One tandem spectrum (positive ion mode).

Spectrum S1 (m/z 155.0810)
133.090/4%; 70.065/100% C4H8N+ loss of C3H3NO2; 62.004/4%
Call: Composition C7H11N2O2+; not identified further. Possibly formed in the source. (p = 1.00). RT 565 s. Energy setting: 35.

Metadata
Sample origin: Homo sapiens
Instrument: Obitrap ID-X Tribrid
Method: HILIC, positive ESI, metabolomics
Decomposition stage: Skeletonised
Clinical group: deceased body donor
Time: 834 days post-mortem
Material: tibial bone
Data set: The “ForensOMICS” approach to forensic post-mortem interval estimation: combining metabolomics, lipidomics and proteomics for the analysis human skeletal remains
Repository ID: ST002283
